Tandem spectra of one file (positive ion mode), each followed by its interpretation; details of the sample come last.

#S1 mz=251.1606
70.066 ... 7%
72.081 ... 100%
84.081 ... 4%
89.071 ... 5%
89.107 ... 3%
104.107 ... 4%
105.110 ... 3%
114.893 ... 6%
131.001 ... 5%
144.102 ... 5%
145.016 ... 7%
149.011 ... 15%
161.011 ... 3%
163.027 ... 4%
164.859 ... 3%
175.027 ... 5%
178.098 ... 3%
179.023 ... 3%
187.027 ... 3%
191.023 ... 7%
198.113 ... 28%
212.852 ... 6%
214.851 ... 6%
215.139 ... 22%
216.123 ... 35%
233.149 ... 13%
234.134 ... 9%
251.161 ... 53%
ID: Likely formula C10H22N2O5 ([M+H]+, ion C10H23N2O5+). Class: Organooxygen compounds. Elutes at 15 s.
Candidates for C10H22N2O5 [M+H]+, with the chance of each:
- NCCCCNCC(=O)C(O)C(O)C(O)CO (in silico), p=0.05
- NCCCCNC1C(O)OC(CO)C(O)C1O (in silico), p=0.04
- NCCCCNCC1(O)OC(CO)C(O)C1O (in silico), p=0.04
- NCCCCNC(C=O)C(O)C(O)C(O)CO (in silico), p=0.03
- something else, p=0.84
Annotated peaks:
- 70.066 C4H8N+
- 72.081 C4H10N+
- 84.081 C5H10N+
- 89.071 C3H9N2O+
- 144.102 C7H14NO2+
- 198.113 C10H16NO3+ loss of 2 H2O + NH3
- 215.139 C10H19N2O3+ loss of 2 H2O
- 216.123 C10H18NO4+ loss of H2O + NH3
- 233.149 C10H21N2O4+ loss of H2O
- 234.134 C10H20NO5+ loss of NH3
- 251.161 C10H23N2O5+ (precursor)

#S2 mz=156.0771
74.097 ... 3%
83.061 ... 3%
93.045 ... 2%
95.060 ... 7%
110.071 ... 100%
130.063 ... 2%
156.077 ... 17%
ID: Best structure, with high confidence: histidine, NC(Cc1c[nH]cn1)C(=O)O (C6H9N3O2, [M+H]+). Class: Carboxylic acids and derivatives. Elutes at 16 s.
Candidates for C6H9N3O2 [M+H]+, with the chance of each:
- histidine, NC(Cc1c[nH]cn1)C(=O)O, p=0.91
- something else, p=0.09
Annotated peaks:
- 95.060 C5H7N2+ loss of CH3NO2
- 110.071 C5H8N3+ histidine immonium
- 156.077 C6H10N3O2+ (precursor)

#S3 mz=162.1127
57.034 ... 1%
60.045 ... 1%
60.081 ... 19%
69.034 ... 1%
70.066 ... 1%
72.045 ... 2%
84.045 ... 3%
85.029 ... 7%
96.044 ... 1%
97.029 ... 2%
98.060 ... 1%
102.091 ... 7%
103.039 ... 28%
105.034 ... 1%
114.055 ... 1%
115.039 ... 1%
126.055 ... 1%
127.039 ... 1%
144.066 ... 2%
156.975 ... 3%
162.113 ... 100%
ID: Composition C7H16NO3+; not identified further. Elutes at 17 s.
Annotated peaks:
- 60.045 C2H6NO+
- 60.081 C3H10N+
- 72.045 C3H6NO+ loss of C4H10O2
- 84.045 C4H6NO+ loss of C3H10O2
- 85.029 C4H5O2+ loss of C3H11NO
- 98.060 C5H8NO+ loss of C2H8O2
- 102.091 C5H12NO+ loss of C2H4O2
- 103.039 C4H7O3+ loss of C3H9N
- 162.113 C7H16NO3+ (precursor)

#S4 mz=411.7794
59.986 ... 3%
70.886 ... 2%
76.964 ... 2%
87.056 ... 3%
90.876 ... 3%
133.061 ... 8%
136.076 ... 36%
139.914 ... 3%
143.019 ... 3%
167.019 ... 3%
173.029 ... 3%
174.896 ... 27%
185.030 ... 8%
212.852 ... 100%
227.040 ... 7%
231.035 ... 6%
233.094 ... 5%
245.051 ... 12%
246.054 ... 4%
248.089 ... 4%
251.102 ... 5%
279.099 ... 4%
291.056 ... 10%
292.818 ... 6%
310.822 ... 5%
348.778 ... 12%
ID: Not annotated. Elutes at 19 s.

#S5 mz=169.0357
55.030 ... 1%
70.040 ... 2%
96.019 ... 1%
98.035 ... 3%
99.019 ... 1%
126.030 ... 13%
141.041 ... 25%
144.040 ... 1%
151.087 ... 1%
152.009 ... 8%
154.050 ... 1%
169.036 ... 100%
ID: C5H4N4O3, seen as [M+H]+. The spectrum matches Uric acid, [nH]1c(=O)[nH]c2[nH]c(=O)[nH]c(=O)c12 (MSI level 2). Stereochemistry is not determined. Compound class: Organoheterocyclic compounds > Imidazopyrimidines. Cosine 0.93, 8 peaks. Elutes at 21 s.
Annotated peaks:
- 96.019 C3H2N3O+ loss of C2H3NO2
- 98.035 C3H4N3O+ loss of C2HNO2
- 99.019 C3H3N2O2+ loss of C2H2N2O
- 126.030 C4H4N3O2+ loss of HNCO
- 141.041 C4H5N4O2+ loss of CO
- 169.036 C5H5N4O3+ (precursor)

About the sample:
Source: Homo sapiens
Instrument: Q Exactive
Material: saliva swab
Time: day 13
Method: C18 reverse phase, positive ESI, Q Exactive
Treatment: bacteriophage therapy with antibiotics
Clinical group: Staphylococcus aureus device infection
Extract: methanol-water (4:1)
Data set: Bacteriophage
Repository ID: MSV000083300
